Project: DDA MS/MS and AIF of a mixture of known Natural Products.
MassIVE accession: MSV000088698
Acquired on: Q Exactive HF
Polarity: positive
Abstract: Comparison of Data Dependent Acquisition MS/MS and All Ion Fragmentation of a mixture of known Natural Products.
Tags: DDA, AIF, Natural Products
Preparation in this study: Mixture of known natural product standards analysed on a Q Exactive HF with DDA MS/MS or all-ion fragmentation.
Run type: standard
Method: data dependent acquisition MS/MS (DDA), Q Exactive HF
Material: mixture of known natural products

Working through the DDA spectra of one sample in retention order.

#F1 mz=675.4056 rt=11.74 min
strong (>30%): 675.407 [precursor]
medium (5-30%): 461.289 [C27H41O6+] 443.276 [C25H40NaO5+] 483.313 657.395
weak (<5%): 581.383 75.044 [C3H7O2+] 125.096 [C8H13O+] 563.365 275.809 75.048 532.771
ID: C36H60NaO10+; most likely C36H60O10 as [M+Na]+. No structure assigned.
Structure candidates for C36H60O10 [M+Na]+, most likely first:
- CCC1(C2OC(C3OC(C)(O)C(C)CC3C)CC2C)C=CC(C2(C)CCC3(CC(O)C(C)C(C(C)C(OC)C(C)C(=O)O)O3)O2)O1 (in silico): 0.15
- CCC12CCC(O1)C1(C)CCC3(CC(O)C(C)C(O3)C(C)C(OC)C(C)C(=O)OCC3(O)OC(C(C)CC3C)C3CC(C)C2O3)O1: 0.08
- not listed: 0.77

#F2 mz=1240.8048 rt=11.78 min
strong (>30%): 1240.804 [precursor]
medium (5-30%): 1128.717 [C55H99KN11O11+ (C7H12O lost)] 393.226 1100.716 [C60H99KN7O9+ (C2H12N4O3 lost)] 662.398 591.363 848.535 520.327 721.433 874.547
weak (<5%): 218.006 137.863 747.465 789.491 100.112 [C6H14N+] 1222.791 1212.810 [C61H111KN11O11+ (CO lost)] 708.409
ID: C62H111KN11O12+; most likely C62H111N11O12 as [M+K]+. No structure assigned. Class: Peptidomimetics.

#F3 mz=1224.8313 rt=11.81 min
strong (>30%): 1224.831 [precursor] 377.253 575.389
medium (5-30%): 1112.742 [C55H99N11NaO11+ (C7H12O lost)] 646.426 490.338 561.373 1084.752 518.372 705.463 323.205 589.404 292.199 504.354 832.561 450.305 100.113 [C6H14N+] 448.291
ID: Composition C62H111N11NaO12+; not identified further.

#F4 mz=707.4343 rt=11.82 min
strong (>30%): 675.408 [C36H60NaO10+ (CH4O lost)]
medium (5-30%): 707.434 [precursor] 461.287 [C25H42NaO6+] 159.998 443.277 [C25H40NaO5+] 657.397 483.309 [C28H44NaO5+] 75.044 [C3H7O2+]
weak (<5%): 581.381 563.371 493.313
ID: C37H64NaO11+; most likely C37H64O11 as [M+Na]+. No structure assigned. Class: Fatty Acyls.
Structure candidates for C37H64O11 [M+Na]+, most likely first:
- CCC1(C2OC(C3OC(CO)(OC)C(C)CC3C)CC2C)CCC(C2(C)CCC3(CC(O)C(C)C(C(C)C(OC)C(C)C(=O)O)O3)O2)O1: 0.30
- CCC1(C2OC(C3OC(O)(CO)C(C)CC3C)CC2C)CCC(C2(C)CCC3(CC(O)C(C)C(C(C)C(OC)C(C)C(=O)OC)O3)O2)O1: 0.10
- CCC1(C2CCC(CC)(C3OC(C4OC(O)(CO)C(C)CC4C)CC3C)O2)CCC2(CC(O)C(C)C(C(C)C(OC)C(C)C(=O)O)O2)O1: 0.05
- CCC1(C2OC(C3OC(O)(CO)C(C)CC3C)CC2C)CCC(C2(C)CCC3(CC(OC)C(C)C(C(C)C(OC)C(C)C(=O)O)O3)O2)O1: 0.05
- not listed: 0.50

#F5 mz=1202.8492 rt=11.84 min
strong (>30%): 100.112 [C6H14N+] 199.144 [C10H19N2O2+] 224.164 [C13H22NO2+] 156.138 [C9H18NO+] 156.102 [C8H14NO2+] 128.107 [C7H14NO+] 171.149 [C9H19N2O+] 166.123 [C10H16NO+] 298.212 [C15H28N3O3+] 100.040 [C4H6NO2+] 425.312 210.149 [C12H20NO2+]
medium (5-30%): 114.092 [C6H12NO+] 142.086 [C7H12NO2+] 323.233 [C18H31N2O3+] 194.118 [C11H16NO2+] 241.191 [C13H25N2O2+] 212.128 [C11H18NO3+]
ID: C62H112N11O12+; most likely C62H111N11O12 as [M+H]+. No structure assigned. Class: Peptidomimetics.

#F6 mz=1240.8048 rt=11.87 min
strong (>30%): 1240.807 [precursor]
medium (5-30%): 1128.713 393.226 1100.720 [C54H99KN11O10+ (C8H12O2 lost)] 303.337 662.399 520.327 591.362 874.547 721.440 848.539
weak (<5%): 137.864 789.505 747.445 1222.799 [C62H109KN11O11+ (H2O lost)] 100.113 [C6H14N+] 1212.812 [C61H111KN11O11+ (CO lost)] 718.409
ID: C62H111KN11O12+; most likely C62H111N11O12 as [M+K]+. No structure assigned. Class: Peptidomimetics.

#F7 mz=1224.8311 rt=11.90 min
strong (>30%): 1224.829 [precursor] 377.253 575.389
medium (5-30%): 1112.741 [C55H99N11NaO11+ (C7H12O lost)] 646.425 490.338 561.372 1084.751 832.567 705.463 292.199 450.307 518.370 504.349 323.206 589.406 448.292 100.113 [C6H14N+]
ID: Composition C62H111N11NaO12+; not identified further.

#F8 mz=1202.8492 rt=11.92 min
strong (>30%): 100.113 [C6H14N+] 199.144 [C10H19N2O2+] 224.164 [C13H22NO2+] 156.138 [C9H18NO+] 156.102 [C8H14NO2+] 128.107 [C7H14NO+] 171.149 [C9H19N2O+] 166.123 [C10H16NO+] 100.040 [C4H6NO2+] 298.213 [C15H28N3O3+] 142.086 [C7H12NO2+]
medium (5-30%): 425.313 [C22H41N4O4+] 210.149 [C12H20NO2+] 114.092 [C6H12NO+] 323.233 [C18H31N2O3+] 194.118 [C11H16NO2+] 159.998 [C3H2N3O5+] 212.128 [C11H18NO3+]
ID: C62H112N11O12+; most likely C62H111N11O12 as [M+H]+. No structure assigned.

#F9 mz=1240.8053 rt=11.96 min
strong (>30%): 1240.807 [precursor]
medium (5-30%): 1128.716 [C55H99KN11O11+ (C7H12O lost)] 393.227 216.944 1100.725 216.917 662.402 848.542 159.999 [C3H2N3O5+] 520.328 874.565 591.365 137.864 303.338
weak (<5%): 721.440 747.449 708.395 1222.768
ID: C62H111KN11O12+; most likely C62H111N11O12 as [M+K]+. No structure assigned. Class: Peptidomimetics.

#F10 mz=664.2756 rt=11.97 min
strong (>30%): 151.075 [C9H11O2+] 95.086 [C7H11+] 123.081 [C8H11O+] 107.086 [C8H11+] 163.112 [C11H15O+] 272.055
medium (5-30%): 109.065 [C7H9O+] 179.108 [C11H15O2+] 93.070 [C7H9+] 145.102 [C11H13+] 95.049 [C6H7O+] 135.080 [C9H11O+] 111.081 [C7H11O+] 303.339 109.101 [C8H13+] 161.096 [C11H13O+] 121.065 [C8H9O+] 137.096 [C9H13O+]
ID: Composition C36H42NO11+; not identified further.

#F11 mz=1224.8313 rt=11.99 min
strong (>30%): 1224.832 [precursor] 377.253
medium (5-30%): 1112.741 [C55H99N11NaO11+ (C7H12O lost)] 575.389 646.423 490.336 561.377 1084.735 [C55H99N9NaO11+ (C7H12N2O lost)] 159.998 705.462 832.561 323.205 292.201 518.369 100.112 [C6H14N+] 175.972 504.351 589.397
ID: C62H111N11NaO12+; most likely C62H111N11O12 as [M+Na]+. No structure assigned.

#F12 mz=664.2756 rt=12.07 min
strong (>30%): 151.075 [C9H11O2+] 95.086 [C7H11+] 123.081 [C8H11O+] 107.086 [C8H11+] 272.055 [C14H10NO5+]
medium (5-30%): 109.065 [C7H9O+] 179.107 [C11H15O2+] 163.112 [C11H15O+] 135.081 [C9H11O+] 145.101 [C11H13+] 93.071 [C7H9+] 95.049 [C6H7O+] 111.081 [C7H11O+] 191.107 [C12H15O2+] 137.096 [C9H13O+] 161.096 [C11H13O+] 121.065 [C8H9O+] 119.086 [C9H11+]
ID: Composition C36H42NO11+; not identified further.

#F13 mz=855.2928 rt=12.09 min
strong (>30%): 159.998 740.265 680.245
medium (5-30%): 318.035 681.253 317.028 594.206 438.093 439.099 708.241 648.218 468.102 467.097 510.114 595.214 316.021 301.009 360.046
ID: No confident match or formula.

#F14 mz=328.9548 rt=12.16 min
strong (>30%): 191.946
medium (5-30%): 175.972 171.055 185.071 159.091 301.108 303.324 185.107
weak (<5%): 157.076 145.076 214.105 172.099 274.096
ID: Unknown.

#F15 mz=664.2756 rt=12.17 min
strong (>30%): 151.075 [C9H11O2+] 95.086 [C7H11+] 123.081 [C8H11O+] 107.086 [C8H11+] 272.055 [C14H10NO5+] 109.065 [C7H9O+] 163.112 [C11H15O+]
medium (5-30%): 95.050 [C6H7O+] 135.081 [C9H11O+] 179.107 [C11H15O2+] 93.070 [C7H9+] 111.080 [C7H11O+] 145.101 [C11H13+] 161.096 [C11H13O+] 109.101 [C8H13+] 121.065 [C8H9O+] 121.101 [C9H13+] 191.106 [C12H15O2+]
ID: Composition C36H42NO11+; not identified further.

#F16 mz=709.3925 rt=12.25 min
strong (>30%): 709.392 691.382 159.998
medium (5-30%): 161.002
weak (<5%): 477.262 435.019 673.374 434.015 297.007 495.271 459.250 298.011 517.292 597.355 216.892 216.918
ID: Not annotated.

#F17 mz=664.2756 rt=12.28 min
strong (>30%): 151.075 [C9H11O2+] 123.081 [C8H11O+] 95.086 [C7H11+] 272.055 [C14H10NO5+] 107.086 [C8H11+] 163.112 [C11H15O+]
medium (5-30%): 109.065 [C7H9O+] 93.070 [C7H9+] 179.106 [C11H15O2+] 135.081 [C9H11O+] 95.050 [C6H7O+] 109.102 [C8H13+] 145.101 [C11H13+] 111.081 [C7H11O+] 303.335 119.086 [C9H11+] 161.096 [C11H13O+] 105.070 [C8H9+]
ID: Composition C36H42NO11+; not identified further.

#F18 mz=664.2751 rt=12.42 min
strong (>30%): 151.076 [C9H11O2+] 123.081 [C8H11O+] 95.086 [C7H11+] 107.086 [C8H11+] 272.055 [C14H10NO5+] 163.112 [C11H15O+]
medium (5-30%): 109.065 [C7H9O+] 179.107 [C11H15O2+] 93.071 [C7H9+] 95.050 [C6H7O+] 135.081 [C9H11O+] 161.096 [C11H13O+] 145.101 [C11H13+] 111.081 [C7H11O+] 121.065 [C8H9O+] 119.086 [C9H11+] 109.101 [C8H13+] 121.102 [C9H13+]
ID: Composition C36H42NO11+; not identified further.

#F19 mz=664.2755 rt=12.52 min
strong (>30%): 151.075 [C9H11O2+] 95.086 [C7H11+] 123.081 [C8H11O+] 107.086 [C8H11+] 272.055 [C14H10NO5+] 163.111 [C11H15O+]
medium (5-30%): 109.065 [C7H9O+] 179.107 [C11H15O2+] 93.070 [C7H9+] 135.081 [C9H11O+] 111.081 [C7H11O+] 145.102 [C11H13+] 95.049 [C6H7O+] 161.096 [C11H13O+] 303.335 121.065 [C8H9O+] 109.101 [C8H13+] 67.055 [C5H7+]
ID: Composition C36H42NO11+; not identified further.

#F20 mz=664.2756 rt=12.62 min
strong (>30%): 151.075 [C9H11O2+] 95.086 [C7H11+] 123.081 [C8H11O+] 107.086 [C8H11+] 272.055 [C14H10NO5+] 163.112 [C11H15O+]
medium (5-30%): 109.065 [C7H9O+] 111.081 [C7H11O+] 135.081 [C9H11O+] 95.049 [C6H7O+] 179.107 [C11H15O2+] 93.070 [C7H9+] 161.096 [C11H13O+] 145.101 [C11H13+] 137.096 [C9H13O+] 121.065 [C8H9O+] 119.086 [C9H11+] 109.102 [C8H13+]
ID: Composition C36H42NO11+; not identified further.

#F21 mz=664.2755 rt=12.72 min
strong (>30%): 151.076 [C9H11O2+] 95.086 [C7H11+] 123.081 [C8H11O+] 107.086 [C8H11+] 272.056 [C14H10NO5+] 163.112 [C11H15O+]
medium (5-30%): 109.065 [C7H9O+] 135.081 [C9H11O+] 179.106 [C11H15O2+] 93.070 [C7H9+] 95.050 [C6H7O+] 161.096 [C11H13O+] 145.101 [C11H13+] 111.081 [C7H11O+] 105.070 [C8H9+] 67.055 [C5H7+] 109.101 [C8H13+] 137.096 [C9H13O+]
ID: Composition C36H42NO11+; not identified further.

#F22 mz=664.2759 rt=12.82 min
strong (>30%): 151.076 [C9H11O2+] 95.086 [C7H11+] 123.081 [C8H11O+] 107.086 [C8H11+] 272.056 [C14H10NO5+] 163.111 [C11H15O+] 109.065 [C7H9O+]
medium (5-30%): 93.070 [C7H9+] 179.107 [C11H15O2+] 135.081 [C9H11O+] 145.101 [C11H13+] 95.050 [C6H7O+] 161.096 [C11H13O+] 111.081 [C7H11O+] 109.102 [C8H13+] 105.070 [C8H9+] 137.096 [C9H13O+] 217.916
ID: Composition C36H42NO11+; not identified further.

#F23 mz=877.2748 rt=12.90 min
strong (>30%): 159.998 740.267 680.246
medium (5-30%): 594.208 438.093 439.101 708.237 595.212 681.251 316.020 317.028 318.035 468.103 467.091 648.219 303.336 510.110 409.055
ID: Unassigned.

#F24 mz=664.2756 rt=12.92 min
strong (>30%): 151.075 [C9H11O2+] 95.086 [C7H11+] 123.081 [C8H11O+] 107.086 [C8H11+] 163.112 [C11H15O+] 272.056 [C14H10NO5+]
medium (5-30%): 109.065 [C7H9O+] 179.107 [C11H15O2+] 135.081 [C9H11O+] 93.070 [C7H9+] 109.102 [C8H13+] 111.081 [C7H11O+] 95.050 [C6H7O+] 161.096 [C11H13O+] 121.065 [C8H9O+] 191.106 [C12H15O2+] 67.055 [C5H7+] 145.101 [C11H13+]
ID: Composition C36H42NO11+; not identified further.

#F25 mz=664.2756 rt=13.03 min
strong (>30%): 151.076 [C9H11O2+] 123.081 [C8H11O+] 95.086 [C7H11+] 107.086 [C8H11+] 272.055 [C14H10NO5+] 163.112 [C11H15O+]
medium (5-30%): 179.107 [C11H15O2+] 109.065 [C7H9O+] 93.070 [C7H9+] 135.081 [C9H11O+] 111.081 [C7H11O+] 95.050 [C6H7O+] 145.101 [C11H13+] 161.096 [C11H13O+] 121.065 [C8H9O+] 191.107 [C12H15O2+] 109.102 [C8H13+] 105.070 [C8H9+]
ID: Composition C36H42NO11+; not identified further.

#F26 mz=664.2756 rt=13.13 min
strong (>30%): 151.075 [C9H11O2+] 95.086 [C7H11+] 123.081 [C8H11O+] 107.086 [C8H11+] 272.055 [C14H10NO5+] 163.112 [C11H15O+] 109.065 [C7H9O+]
medium (5-30%): 179.107 [C11H15O2+] 111.081 [C7H11O+] 93.070 [C7H9+] 135.081 [C9H11O+] 145.101 [C11H13+] 95.050 [C6H7O+] 161.096 [C11H13O+] 109.102 [C8H13+] 121.065 [C8H9O+] 105.070 [C8H9+] 119.086 [C9H11+]
ID: Composition C36H42NO11+; not identified further.

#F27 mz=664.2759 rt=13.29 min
strong (>30%): 151.076 [C9H11O2+] 95.086 [C7H11+] 123.081 [C8H11O+] 107.086 [C8H11+] 272.056 [C14H10NO5+] 163.112 [C11H15O+]
medium (5-30%): 109.065 [C7H9O+] 135.081 [C9H11O+] 179.107 [C11H15O2+] 95.050 [C6H7O+] 111.081 [C7H11O+] 93.070 [C7H9+] 145.101 [C11H13+] 109.102 [C8H13+] 161.096 [C11H13O+] 191.107 [C12H15O2+] 121.065 [C8H9O+] 119.086 [C9H11+]
ID: Composition C36H42NO11+; not identified further.

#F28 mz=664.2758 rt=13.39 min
strong (>30%): 151.075 [C9H11O2+] 95.086 [C7H11+] 123.081 [C8H11O+] 107.086 [C8H11+] 272.055 [C14H10NO5+] 163.112 [C11H15O+]
medium (5-30%): 109.065 [C7H9O+] 179.107 [C11H15O2+] 93.070 [C7H9+] 161.096 [C11H13O+] 111.081 [C7H11O+] 135.081 [C9H11O+] 95.050 [C6H7O+] 191.107 [C12H15O2+] 121.065 [C8H9O+] 145.101 [C11H13+] 109.102 [C8H13+] 121.101 [C9H13+]
ID: Composition C36H42NO11+; not identified further.

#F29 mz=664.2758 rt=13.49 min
strong (>30%): 151.075 [C9H11O2+] 95.086 [C7H11+] 123.081 [C8H11O+] 107.086 [C8H11+] 272.055 [C14H10NO5+] 163.112 [C11H15O+]
medium (5-30%): 109.065 [C7H9O+] 179.107 [C11H15O2+] 93.070 [C7H9+] 95.050 [C6H7O+] 135.081 [C9H11O+] 111.081 [C7H11O+] 121.065 [C8H9O+] 161.096 [C11H13O+] 145.101 [C11H13+] 109.102 [C8H13+] 121.102 [C9H13+] 105.070 [C8H9+]
ID: Composition C36H42NO11+; not identified further.

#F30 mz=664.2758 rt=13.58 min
strong (>30%): 151.075 [C9H11O2+] 95.086 [C7H11+] 123.081 [C8H11O+] 107.086 [C8H11+] 272.055 [C14H10NO5+]
medium (5-30%): 163.112 [C11H15O+] 109.065 [C7H9O+] 93.070 [C7H9+] 95.050 [C6H7O+] 179.107 [C11H15O2+] 303.332 135.081 [C9H11O+] 111.081 [C7H11O+] 109.101 [C8H13+] 191.107 [C12H15O2+] 145.101 [C11H13+] 67.055 [C5H7+] 137.097 [C9H13O+]
ID: Composition C36H42NO11+; not identified further.
